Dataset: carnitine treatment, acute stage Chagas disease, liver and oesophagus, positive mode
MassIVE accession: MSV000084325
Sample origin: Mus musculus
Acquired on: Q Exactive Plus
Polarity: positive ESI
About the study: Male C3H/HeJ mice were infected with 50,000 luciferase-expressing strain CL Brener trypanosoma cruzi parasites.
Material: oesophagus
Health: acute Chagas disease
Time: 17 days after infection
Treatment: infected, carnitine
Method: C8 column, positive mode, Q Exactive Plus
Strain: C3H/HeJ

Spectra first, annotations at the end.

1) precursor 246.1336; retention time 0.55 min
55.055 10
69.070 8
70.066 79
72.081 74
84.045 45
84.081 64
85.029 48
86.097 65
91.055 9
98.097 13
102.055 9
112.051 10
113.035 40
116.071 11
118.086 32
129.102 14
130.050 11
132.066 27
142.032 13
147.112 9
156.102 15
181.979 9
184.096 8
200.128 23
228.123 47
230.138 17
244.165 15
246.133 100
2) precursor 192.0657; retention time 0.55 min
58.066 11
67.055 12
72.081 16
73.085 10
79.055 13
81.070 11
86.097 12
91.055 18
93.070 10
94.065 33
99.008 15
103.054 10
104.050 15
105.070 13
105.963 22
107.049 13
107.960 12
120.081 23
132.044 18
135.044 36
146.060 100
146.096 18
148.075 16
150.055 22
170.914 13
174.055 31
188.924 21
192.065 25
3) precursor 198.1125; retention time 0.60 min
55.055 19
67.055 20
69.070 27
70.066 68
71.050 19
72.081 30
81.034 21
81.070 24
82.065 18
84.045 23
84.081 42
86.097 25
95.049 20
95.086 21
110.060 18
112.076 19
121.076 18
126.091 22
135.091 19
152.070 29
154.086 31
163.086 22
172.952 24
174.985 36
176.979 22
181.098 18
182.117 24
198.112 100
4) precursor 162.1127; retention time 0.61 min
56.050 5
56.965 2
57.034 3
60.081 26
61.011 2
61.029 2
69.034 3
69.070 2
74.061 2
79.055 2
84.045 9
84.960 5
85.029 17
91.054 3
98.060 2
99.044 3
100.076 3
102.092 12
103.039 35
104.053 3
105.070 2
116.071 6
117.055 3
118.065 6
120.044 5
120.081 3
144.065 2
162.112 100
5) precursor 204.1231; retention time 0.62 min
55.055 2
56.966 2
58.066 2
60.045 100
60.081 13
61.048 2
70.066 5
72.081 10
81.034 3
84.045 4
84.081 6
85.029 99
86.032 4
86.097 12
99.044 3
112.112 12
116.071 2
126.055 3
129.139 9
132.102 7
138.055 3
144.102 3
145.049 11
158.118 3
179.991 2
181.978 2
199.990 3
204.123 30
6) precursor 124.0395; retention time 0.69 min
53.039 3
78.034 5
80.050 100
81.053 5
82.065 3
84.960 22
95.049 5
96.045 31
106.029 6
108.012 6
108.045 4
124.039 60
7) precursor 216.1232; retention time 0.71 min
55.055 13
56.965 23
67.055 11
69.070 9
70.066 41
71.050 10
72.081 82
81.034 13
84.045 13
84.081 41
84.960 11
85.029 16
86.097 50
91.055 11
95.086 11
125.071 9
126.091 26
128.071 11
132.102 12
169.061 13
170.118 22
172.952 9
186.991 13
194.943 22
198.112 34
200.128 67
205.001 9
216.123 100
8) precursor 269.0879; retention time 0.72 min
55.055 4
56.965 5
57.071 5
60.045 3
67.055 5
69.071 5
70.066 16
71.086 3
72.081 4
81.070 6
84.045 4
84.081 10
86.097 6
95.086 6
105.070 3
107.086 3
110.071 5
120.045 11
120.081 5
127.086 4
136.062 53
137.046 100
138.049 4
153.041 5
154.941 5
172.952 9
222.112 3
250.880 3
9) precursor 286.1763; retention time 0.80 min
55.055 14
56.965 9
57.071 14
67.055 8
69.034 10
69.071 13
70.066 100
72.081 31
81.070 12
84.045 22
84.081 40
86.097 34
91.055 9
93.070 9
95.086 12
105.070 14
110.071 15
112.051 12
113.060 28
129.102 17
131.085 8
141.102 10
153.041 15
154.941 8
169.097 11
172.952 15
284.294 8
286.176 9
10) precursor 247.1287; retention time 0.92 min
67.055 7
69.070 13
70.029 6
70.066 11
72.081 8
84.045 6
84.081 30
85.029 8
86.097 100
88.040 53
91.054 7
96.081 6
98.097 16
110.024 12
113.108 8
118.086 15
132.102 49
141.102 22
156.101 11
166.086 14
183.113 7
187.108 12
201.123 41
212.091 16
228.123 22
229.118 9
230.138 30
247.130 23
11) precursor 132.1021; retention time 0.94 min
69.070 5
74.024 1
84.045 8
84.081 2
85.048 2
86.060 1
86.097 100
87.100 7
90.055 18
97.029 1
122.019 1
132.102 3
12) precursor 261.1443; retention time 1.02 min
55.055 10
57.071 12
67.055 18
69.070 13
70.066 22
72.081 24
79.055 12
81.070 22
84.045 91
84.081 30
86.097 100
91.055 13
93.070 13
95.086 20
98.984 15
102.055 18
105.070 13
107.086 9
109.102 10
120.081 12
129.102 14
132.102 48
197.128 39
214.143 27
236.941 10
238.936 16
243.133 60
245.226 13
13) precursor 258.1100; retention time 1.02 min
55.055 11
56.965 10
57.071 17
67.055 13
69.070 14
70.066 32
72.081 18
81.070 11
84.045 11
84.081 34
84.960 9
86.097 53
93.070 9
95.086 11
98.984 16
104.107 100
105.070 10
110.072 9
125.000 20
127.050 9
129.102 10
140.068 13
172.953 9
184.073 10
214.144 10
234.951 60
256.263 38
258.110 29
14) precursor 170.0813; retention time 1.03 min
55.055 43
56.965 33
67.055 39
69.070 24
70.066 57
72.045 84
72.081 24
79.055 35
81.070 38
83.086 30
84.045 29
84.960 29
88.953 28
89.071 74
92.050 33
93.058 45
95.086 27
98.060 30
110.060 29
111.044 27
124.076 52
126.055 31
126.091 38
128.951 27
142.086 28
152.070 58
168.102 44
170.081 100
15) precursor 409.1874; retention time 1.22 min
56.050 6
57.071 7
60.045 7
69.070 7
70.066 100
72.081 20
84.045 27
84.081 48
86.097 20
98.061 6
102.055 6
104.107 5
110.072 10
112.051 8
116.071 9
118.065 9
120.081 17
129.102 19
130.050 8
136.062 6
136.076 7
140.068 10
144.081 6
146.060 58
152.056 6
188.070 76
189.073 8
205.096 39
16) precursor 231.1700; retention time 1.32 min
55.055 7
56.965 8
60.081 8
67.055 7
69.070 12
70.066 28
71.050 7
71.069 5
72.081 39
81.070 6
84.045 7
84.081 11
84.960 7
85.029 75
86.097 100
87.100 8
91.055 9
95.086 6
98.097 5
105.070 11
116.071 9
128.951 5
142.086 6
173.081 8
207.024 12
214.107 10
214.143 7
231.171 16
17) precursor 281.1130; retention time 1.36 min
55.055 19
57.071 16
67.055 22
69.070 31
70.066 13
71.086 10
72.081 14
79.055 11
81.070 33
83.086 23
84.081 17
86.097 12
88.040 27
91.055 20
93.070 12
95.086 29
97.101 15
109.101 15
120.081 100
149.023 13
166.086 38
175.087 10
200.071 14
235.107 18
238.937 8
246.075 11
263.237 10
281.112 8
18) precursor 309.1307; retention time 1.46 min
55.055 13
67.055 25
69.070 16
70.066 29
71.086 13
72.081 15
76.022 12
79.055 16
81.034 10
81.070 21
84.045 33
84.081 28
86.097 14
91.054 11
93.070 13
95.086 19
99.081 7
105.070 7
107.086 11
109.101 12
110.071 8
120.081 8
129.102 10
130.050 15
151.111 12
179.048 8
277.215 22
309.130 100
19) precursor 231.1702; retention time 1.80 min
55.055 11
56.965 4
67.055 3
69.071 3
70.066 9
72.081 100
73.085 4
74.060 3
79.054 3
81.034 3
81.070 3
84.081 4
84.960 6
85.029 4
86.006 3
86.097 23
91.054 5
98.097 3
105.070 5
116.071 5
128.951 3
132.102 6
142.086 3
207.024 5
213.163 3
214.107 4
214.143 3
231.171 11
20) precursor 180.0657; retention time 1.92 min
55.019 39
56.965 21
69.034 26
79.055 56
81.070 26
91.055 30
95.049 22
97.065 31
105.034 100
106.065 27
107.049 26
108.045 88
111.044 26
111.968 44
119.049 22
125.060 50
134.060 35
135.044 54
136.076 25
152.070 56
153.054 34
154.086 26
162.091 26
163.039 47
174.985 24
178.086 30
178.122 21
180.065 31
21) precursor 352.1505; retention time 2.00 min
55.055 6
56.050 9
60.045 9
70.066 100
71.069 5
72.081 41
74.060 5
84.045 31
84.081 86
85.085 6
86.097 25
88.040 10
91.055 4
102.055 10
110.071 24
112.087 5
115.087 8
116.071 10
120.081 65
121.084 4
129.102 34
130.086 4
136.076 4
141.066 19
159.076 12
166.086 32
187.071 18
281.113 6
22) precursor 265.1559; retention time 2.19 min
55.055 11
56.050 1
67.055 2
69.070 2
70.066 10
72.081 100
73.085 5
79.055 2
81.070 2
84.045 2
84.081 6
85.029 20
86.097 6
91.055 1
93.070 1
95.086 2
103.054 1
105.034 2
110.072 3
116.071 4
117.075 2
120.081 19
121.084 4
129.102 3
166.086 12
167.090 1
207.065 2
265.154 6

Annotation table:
1 (246.1336): acylcarnitine; CAR 4:1;O; C11H19NO5; [M+H]+. Only the carbons, unsaturation and extra oxygens of the chain are known.
Peak assignments: m/z 55.055 C4H7+ | m/z 69.070 C5H9+ | m/z 70.066 C4H8N+ | m/z 72.081 C4H10N+ | m/z 84.045 C4H6NO+ | m/z 84.081 C5H10N+ | m/z 85.029 C4H5O2+ | m/z 86.097 C5H12N+ | m/z 91.055 C7H7+ | m/z 98.097 C6H12N+ | m/z 102.055 C4H8NO2+ | m/z 116.071 C5H10NO2+ | m/z 118.086 C5H12NO2+ | m/z 130.050 C5H8NO3+ | m/z 132.066 C5H10NO3+ | m/z 156.102 C8H14NO2+ (loss of C3H6O3) | m/z 200.128 C10H18NO3+ (loss of CH2O2) | m/z 228.123 C11H18NO4+ (loss of H2O) | m/z 246.133 precursor
2 (192.0657): Ion formula C10H10NO3+; adduct and structure open.
Peak assignments: m/z 67.055 C5H7+ | m/z 79.055 C6H7+ | m/z 91.055 C7H7+ | m/z 93.070 C7H9+ (loss of C3HNO3) | m/z 94.065 C6H8N+ (loss of C4H2O3) | m/z 99.008 C4H3O3+ (loss of C6H7N) | m/z 103.054 C8H7+ (loss of C2H3NO3) | m/z 104.050 C7H6N+ (loss of C3H4O3) | m/z 105.070 C8H9+ (loss of C2HNO3) | m/z 107.049 C7H7O+ (loss of C3H3NO2) | m/z 120.081 C8H10N+ (loss of C2O3) | m/z 132.044 C8H6NO+ (loss of C2H4O2) | m/z 135.044 C8H7O2+ (loss of C2H3NO) | m/z 146.060 C9H8NO+ (loss of CH2O2) | m/z 148.075 C9H10NO+ (loss of CO2) | m/z 150.055 C8H8NO2+ (loss of C2H2O) | m/z 174.055 C10H8NO2+ (loss of H2O) | m/z 192.065 precursor
3 (198.1125): Ion formula C10H16NO3+; adduct and structure open.
Peak assignments: m/z 55.055 C4H7+ | m/z 67.055 C5H7+ | m/z 69.070 C5H9+ | m/z 70.066 C4H8N+ | m/z 71.050 C4H7O+ | m/z 72.081 C4H10N+ | m/z 81.034 C5H5O+ | m/z 81.070 C6H9+ | m/z 82.065 C5H8N+ | m/z 84.045 C4H6NO+ | m/z 84.081 C5H10N+ | m/z 86.097 C5H12N+ | m/z 95.049 C6H7O+ | m/z 95.086 C7H11+ | m/z 110.060 C6H8NO+ (loss of C4H8O2) | m/z 112.076 C6H10NO+ (loss of C4H6O2) | m/z 126.091 C7H12NO+ (loss of C3H4O2) | m/z 152.070 C8H10NO2+ (loss of C2H6O) | m/z 154.086 C8H12NO2+ (loss of C2H4O) | m/z 198.112 precursor
4 (162.1127): Ion formula C7H16NO3+; adduct and structure open.
Peak assignments: m/z 56.050 C3H6N+ | m/z 57.034 C3H5O+ | m/z 60.081 C3H10N+ | m/z 61.029 C2H5O2+ | m/z 69.034 C4H5O+ (loss of C3H11NO2) | m/z 69.070 C5H9+ (loss of C2H7NO3) | m/z 74.061 C3H8NO+ (loss of C4H8O2) | m/z 79.055 C6H7+ (loss of CH9NO3) | m/z 84.045 C4H6NO+ (loss of C3H10O2) | m/z 85.029 C4H5O2+ (loss of C3H11NO) | m/z 91.054 C7H7+ (loss of H9NO3) | m/z 98.060 C5H8NO+ (loss of C2H8O2) | m/z 99.044 C5H7O2+ (loss of C2H9NO) | m/z 100.076 C5H10NO+ (loss of C2H6O2) | m/z 102.092 C5H12NO+ (loss of C2H4O2) | m/z 103.039 C4H7O3+ (loss of C3H9N) | m/z 116.071 C5H10NO2+ (loss of C2H6O) | m/z 117.055 C5H9O3+ (loss of C2H7N) | m/z 162.112 precursor
5 (204.1231): Ion formula C9H18NO4+; adduct and structure open.
Peak assignments: m/z 60.045 C2H6NO+ | m/z 60.081 C3H10N+ | m/z 70.066 C4H8N+ | m/z 72.081 C4H10N+ | m/z 84.081 C5H10N+ | m/z 85.029 C4H5O2+ | m/z 86.097 C5H12N+ | m/z 112.112 C7H14N+ (loss of C2H4O4) | m/z 132.102 C6H14NO2+ (loss of C3H4O2) | m/z 145.049 C6H9O4+ (loss of C3H9N) | m/z 204.123 precursor
6 (124.0395): Ion formula C6H6NO2+; adduct and structure open.
Peak assignments: m/z 78.034 C5H4N+ (loss of CH2O2) | m/z 80.050 C5H6N+ (loss of CO2) | m/z 96.045 C5H6NO+ (loss of CO) | m/z 106.029 C6H4NO+ (loss of H2O) | m/z 124.039 precursor
7 (216.1232): Ion C10H18NO4+, likely [M+H]+ of C10H17NO4; structure open.
Peak assignments: m/z 55.055 C4H7+ | m/z 67.055 C5H7+ | m/z 69.070 C5H9+ | m/z 70.066 C4H8N+ | m/z 71.050 C4H7O+ | m/z 72.081 C4H10N+ | m/z 81.034 C5H5O+ | m/z 84.045 C4H6NO+ | m/z 84.081 C5H10N+ | m/z 85.029 C4H5O2+ | m/z 86.097 C5H12N+ | m/z 91.055 C7H7+ | m/z 95.086 C7H11+ | m/z 126.091 C7H12NO+ (loss of C3H6O3) | m/z 128.071 C6H10NO2+ (loss of C4H8O2) | m/z 132.102 C6H14NO2+ (loss of C4H4O2) | m/z 170.118 C9H16NO2+ (loss of CH2O2) | m/z 198.112 C10H16NO3+ (loss of H2O) | m/z 216.123 precursor
8 (269.0879): Ion C10H13N4O5+, likely [M+H]+ of C10H12N4O5; structure open.
Chance of each structure for C10H12N4O5 [M+H]+: Inosine, O=c1nc[nH]c2c1ncn2C1OC(CO)C(O)C1O (39%) | Allopurinol riboside, OCC1OC(n2ncc3c(O)ncnc32)C(O)C1O (14%) | not listed (47%)
Peak assignments: m/z 57.071 C4H9+ | m/z 67.055 C5H7+ | m/z 69.071 C5H9+ | m/z 70.066 C4H8N+ | m/z 81.070 C6H9+ | m/z 84.081 C5H10N+ | m/z 95.086 C7H11+ | m/z 110.071 C5H8N3+ | m/z 120.045 C7H6NO+ | m/z 120.081 C8H10N+ | m/z 127.086 C6H11N2O+ | m/z 137.046 C5H5N4O+ | m/z 153.041 C5H5N4O2+
9 (286.1763): Ion C13H24N3O4+, likely [M+H]+ of C13H23N3O4; structure open.
Peak assignments: m/z 55.055 C4H7+ | m/z 57.071 C4H9+ | m/z 67.055 C5H7+ | m/z 69.034 C4H5O+ | m/z 69.071 C5H9+ | m/z 70.066 C4H8N+ | m/z 72.081 C4H10N+ | m/z 81.070 C6H9+ | m/z 84.045 C4H6NO+ | m/z 84.081 C5H10N+ | m/z 86.097 C5H12N+ | m/z 91.055 C7H7+ | m/z 93.070 C7H9+ | m/z 95.086 C7H11+ | m/z 105.070 C8H9+ | m/z 110.071 C5H8N3+ | m/z 112.051 C4H6N3O+ | m/z 113.060 C6H9O2+ | m/z 129.102 C6H13N2O+ | m/z 131.085 C10H11+ | m/z 141.102 C7H13N2O+ | m/z 169.097 C8H13N2O2+ | m/z 286.176 precursor
10 (247.1287): Ion formula C10H19N2O5+; adduct and structure open.
Peak assignments: m/z 67.055 C5H7+ | m/z 69.070 C5H9+ | m/z 70.029 C3H4NO+ | m/z 70.066 C4H8N+ | m/z 72.081 C4H10N+ | m/z 84.045 C4H6NO+ | m/z 84.081 C5H10N+ | m/z 85.029 C4H5O2+ | m/z 86.097 C5H12N+ | m/z 88.040 C3H6NO2+ | m/z 91.054 C7H7+ | m/z 96.081 C6H10N+ | m/z 98.097 C6H12N+ | m/z 110.024 C5H4NO2+ | m/z 113.108 C6H13N2+ | m/z 118.086 C5H12NO2+ | m/z 132.102 C6H14NO2+ | m/z 141.102 C7H13N2O+ | m/z 156.101 C8H14NO2+ (loss of C2H5NO3) | m/z 166.086 C9H12NO2+ (loss of CH7NO3) | m/z 183.113 C9H15N2O2+ (loss of CH2O2 + H2O) | m/z 187.108 C8H15N2O3+ (loss of C2H4O2) | m/z 201.123 C9H17N2O3+ (loss of CH2O2) | m/z 212.091 C10H14NO4+ (loss of H2O + NH3) | m/z 229.118 C10H17N2O4+ (loss of H2O) | m/z 247.130 precursor
11 (132.1021): Ion formula C6H14NO2+; adduct and structure open. May be an in-source fragment.
Peak assignments: m/z 69.070 C5H9+ (loss of CH5NO2) | m/z 84.045 C4H6NO+ (loss of C2H8O) | m/z 86.097 C5H12N+ (loss of CH2O2) | m/z 90.055 C3H8NO2+ (loss of C3H6) | m/z 132.102 precursor
12 (261.1443): Ion C11H21N2O5+, likely [M+H]+ of C11H20N2O5; structure open.
Chance of each structure for C11H20N2O5 [M+H]+: glutamylisoleucine, CCC(C)C(NC(=O)C(N)CCC(=O)O)C(=O)O (9%) | Glu-Leu, CC(C)CC(NC(=O)C(N)CCC(=O)O)C(=O)O (7%) | not listed (84%)
Peak assignments: m/z 55.055 C4H7+ | m/z 57.071 C4H9+ | m/z 67.055 C5H7+ | m/z 69.070 C5H9+ | m/z 70.066 C4H8N+ | m/z 72.081 C4H10N+ | m/z 79.055 C6H7+ | m/z 81.070 C6H9+ | m/z 84.045 C4H6NO+ | m/z 84.081 C5H10N+ | m/z 86.097 C5H12N+ | m/z 91.055 C7H7+ | m/z 93.070 C7H9+ | m/z 95.086 C7H11+ | m/z 102.055 C4H8NO2+ | m/z 105.070 C8H9+ | m/z 107.086 C8H11+ | m/z 109.102 C8H13+ | m/z 120.081 C8H10N+ | m/z 129.102 C6H13N2O+ | m/z 132.102 C6H14NO2+ | m/z 197.128 C10H17N2O2+ (loss of CH2O2 + H2O) | m/z 243.133 C11H19N2O4+ (loss of H2O)
13 (258.1100): Ion formula C8H21NO6P+; adduct and structure open.
Peak assignments: m/z 55.055 C4H7+ | m/z 57.071 C4H9+ | m/z 67.055 C5H7+ | m/z 69.070 C5H9+ | m/z 70.066 C4H8N+ | m/z 72.081 C4H10N+ | m/z 81.070 C6H9+ | m/z 84.045 C4H6NO+ | m/z 84.081 C5H10N+ | m/z 86.097 C5H12N+ | m/z 93.070 C7H9+ | m/z 95.086 C7H11+ | m/z 98.984 H4O4P+ | m/z 104.107 C5H14NO+ | m/z 105.070 C8H9+ | m/z 125.000 C2H6O4P+ | m/z 184.073 C5H15NO4P+ (loss of C3H6O2) | m/z 258.110 precursor
14 (170.0813): Ion formula C8H12NO3+; adduct and structure open.
Peak assignments: m/z 55.055 C4H7+ | m/z 67.055 C5H7+ | m/z 69.070 C5H9+ | m/z 70.066 C4H8N+ | m/z 72.045 C3H6NO+ (loss of C5H6O2) | m/z 72.081 C4H10N+ (loss of C4H2O3) | m/z 79.055 C6H7+ (loss of C2H5NO3) | m/z 81.070 C6H9+ (loss of C2H3NO3) | m/z 83.086 C6H11+ (loss of C2HNO3) | m/z 84.045 C4H6NO+ (loss of C4H6O2) | m/z 92.050 C6H6N+ (loss of C2H6O3) | m/z 93.058 C6H7N+• | m/z 95.086 C7H11+ (loss of CHNO3) | m/z 98.060 C5H8NO+ (loss of C3H4O2) | m/z 110.060 C6H8NO+ (loss of C2H4O2) | m/z 111.044 C6H7O2+ (loss of C2H5NO) | m/z 124.076 C7H10NO+ (loss of CH2O2) | m/z 126.055 C6H8NO2+ (loss of C2H4O) | m/z 126.091 C7H12NO+ (loss of CO2) | m/z 142.086 C7H12NO2+ (loss of CO) | m/z 152.070 C8H10NO2+ (loss of H2O) | m/z 170.081 precursor
15 (409.1874): Ion formula C22H25N4O4+; adduct and structure open.
Chance of each structure for C11H12N2O2 [2M+H]+: Tryptophan, NC(Cc1c[nH]c2ccccc12)C(=O)O (30%) | not listed (70%)
Peak assignments: m/z 56.050 C3H6N+ | m/z 57.071 C4H9+ | m/z 60.045 C2H6NO+ | m/z 69.070 C5H9+ | m/z 70.066 C4H8N+ | m/z 72.081 C4H10N+ | m/z 84.045 C4H6NO+ | m/z 84.081 C5H10N+ | m/z 86.097 C5H12N+ | m/z 98.061 C5H8NO+ | m/z 102.055 C4H8NO2+ | m/z 104.107 C5H14NO+ | m/z 110.072 C5H8N3+ | m/z 112.051 C4H6N3O+ | m/z 116.071 C5H10NO2+ | m/z 118.065 C8H8N+ | m/z 120.081 C8H10N+ | m/z 129.102 C6H13N2O+ | m/z 130.050 C5H8NO3+ | m/z 136.062 C4H10NO4+ | m/z 136.076 C8H10NO+ | m/z 144.081 C10H10N+ | m/z 146.060 C9H8NO+ | m/z 188.070 C11H10NO2+
16 (231.1700): Ion C11H23N2O3+, likely [M+H]+ of C11H22N2O3; structure open.
Peak assignments: m/z 55.055 C4H7+ | m/z 60.081 C3H10N+ | m/z 67.055 C5H7+ | m/z 69.070 C5H9+ | m/z 70.066 C4H8N+ | m/z 71.050 C4H7O+ | m/z 72.081 C4H10N+ | m/z 81.070 C6H9+ | m/z 84.045 C4H6NO+ | m/z 84.081 C5H10N+ | m/z 85.029 C4H5O2+ | m/z 86.097 C5H12N+ | m/z 91.055 C7H7+ | m/z 95.086 C7H11+ | m/z 98.097 C6H12N+ | m/z 105.070 C8H9+ | m/z 116.071 C5H10NO2+ | m/z 142.086 C7H12NO2+ (loss of C4H11NO) | m/z 231.171 precursor
17 (281.1130): [M+H]+ of C13H16N2O5: Asp-Phe, NC(CC(=O)O)C(=O)NC(Cc1ccccc1)C(=O)O, or an isomer much like it.
Chance of each structure for C13H16N2O5 [M+H]+: Asp-Phe, NC(CC(=O)O)C(=O)NC(Cc1ccccc1)C(=O)O (100%) | not listed (0%)
Peak assignments: m/z 55.055 C4H7+ | m/z 57.071 C4H9+ | m/z 67.055 C5H7+ | m/z 69.070 C5H9+ | m/z 70.066 C4H8N+ | m/z 71.086 C5H11+ | m/z 72.081 C4H10N+ | m/z 79.055 C6H7+ | m/z 81.070 C6H9+ | m/z 83.086 C6H11+ | m/z 84.081 C5H10N+ | m/z 86.097 C5H12N+ | m/z 88.040 C3H6NO2+ | m/z 91.055 C7H7+ | m/z 93.070 C7H9+ | m/z 95.086 C7H11+ | m/z 97.101 C7H13+ | m/z 109.101 C8H13+ | m/z 120.081 C8H10N+ | m/z 149.023 C8H5O3+ | m/z 166.086 C9H12NO2+ | m/z 175.087 C10H11N2O+ | m/z 200.071 C12H10NO2+ (loss of CH7NO3) | m/z 235.107 C12H15N2O3+ (loss of CH2O2) | m/z 246.075 C13H12NO4+ (loss of H2O + NH3) | m/z 281.112 precursor
18 (309.1307): Ion formula C12H17N6O4+; adduct and structure open. This ion alone may not settle the call.
Peak assignments: m/z 55.055 C4H7+ | m/z 67.055 C5H7+ | m/z 69.070 C5H9+ | m/z 70.066 C4H8N+ | m/z 71.086 C5H11+ | m/z 72.081 C4H10N+ | m/z 79.055 C6H7+ | m/z 81.034 C5H5O+ | m/z 81.070 C6H9+ | m/z 84.045 C4H6NO+ | m/z 84.081 C5H10N+ | m/z 86.097 C5H12N+ | m/z 91.054 C7H7+ | m/z 93.070 C7H9+ | m/z 95.086 C7H11+ | m/z 99.081 C6H11O+ | m/z 105.070 C8H9+ | m/z 107.086 C8H11+ | m/z 109.101 C8H13+ | m/z 110.071 C5H8N3+ | m/z 120.081 C8H10N+ | m/z 129.102 C6H13N2O+ | m/z 130.050 C5H8NO3+ | m/z 309.130 precursor
19 (231.1702): Ion C11H23N2O3+, likely [M+H]+ of C11H22N2O3; structure open.
Peak assignments: m/z 55.055 C4H7+ | m/z 70.066 C4H8N+ | m/z 72.081 C4H10N+ | m/z 85.029 C4H5O2+ | m/z 86.097 C5H12N+ | m/z 91.054 C7H7+ | m/z 105.070 C8H9+ | m/z 116.071 C5H10NO2+ | m/z 132.102 C6H14NO2+ (loss of C5H9NO) | m/z 231.171 precursor
20 (180.0657): Best ion formula, uncertain: C9H10NO3+.
Peak assignments: m/z 55.019 C3H3O+ | m/z 69.034 C4H5O+ | m/z 79.055 C6H7+ | m/z 81.070 C6H9+ (loss of C3HNO3) | m/z 91.055 C7H7+ (loss of C2H3NO3) | m/z 95.049 C6H7O+ (loss of C3H3NO2) | m/z 97.065 C6H9O+ (loss of C3HNO2) | m/z 105.034 C7H5O+ (loss of C2H5NO2) | m/z 106.065 C7H8N+ (loss of C2H2O3) | m/z 107.049 C7H7O+ (loss of C2H3NO2) | m/z 108.045 C6H6NO+ (loss of C3H4O2) | m/z 111.044 C6H7O2+ (loss of C3H3NO) | m/z 119.049 C8H7O+ (loss of CH3NO2) | m/z 125.060 C7H9O2+ (loss of C2HNO) | m/z 134.060 C8H8NO+ (loss of CH2O2) | m/z 135.044 C8H7O2+ (loss of CH3NO) | m/z 136.076 C8H10NO+ (loss of CO2) | m/z 152.070 C8H10NO2+ (loss of CO) | m/z 153.054 C8H9O3+ (loss of HCN) | m/z 163.039 C9H7O3+ (loss of NH3) | m/z 180.065 precursor
21 (352.1505): Ion C16H22N3O6+, likely [M+H]+ of C16H21N3O6; structure open.
Chance of each structure for C16H21N3O6 [M+H]+: Gly-Glu-Phe, NCC(=O)NC(CCC(=O)O)C(=O)NC(Cc1ccccc1)C(=O)O (30%) | Glu-Gly-Phe, NC(CCC(=O)O)C(=O)NCC(=O)NC(Cc1ccccc1)C(=O)O (8%) | not listed (62%)
Peak assignments: m/z 55.055 C4H7+ | m/z 56.050 C3H6N+ | m/z 60.045 C2H6NO+ | m/z 70.066 C4H8N+ | m/z 72.081 C4H10N+ | m/z 74.060 C3H8NO+ | m/z 84.045 C4H6NO+ | m/z 84.081 C5H10N+ | m/z 86.097 C5H12N+ | m/z 88.040 C3H6NO2+ | m/z 91.055 C7H7+ | m/z 102.055 C4H8NO2+ | m/z 110.071 C5H8N3+ | m/z 112.087 C5H10N3+ | m/z 115.087 C5H11N2O+ | m/z 116.071 C5H10NO2+ | m/z 120.081 C8H10N+ | m/z 129.102 C6H13N2O+ | m/z 130.086 C6H12NO2+ | m/z 141.066 C6H9N2O2+ | m/z 159.076 C6H11N2O3+ | m/z 166.086 C9H12NO2+ | m/z 187.071 C7H11N2O4+ | m/z 281.113 C13H17N2O5+ (loss of C3H5NO)
22 (265.1559): Formula C14H20N2O3, ion [M+H]+. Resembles Valylphenylalanine (C(Cc1ccccc1)(NC(=O)C(N)C(C)C)C(=O)O) but not peak for peak; possibly an isomer.
Peak assignments: m/z 55.055 C4H7+ | m/z 56.050 C3H6N+ | m/z 70.066 C4H8N+ | m/z 72.081 C4H10N+ | m/z 84.081 C5H10N+ | m/z 86.097 C5H12N+ | m/z 116.071 C5H10NO2+ | m/z 120.081 C8H10N+ | m/z 166.086 C9H12NO2+ (loss of C5H9NO) | m/z 265.154 precursor
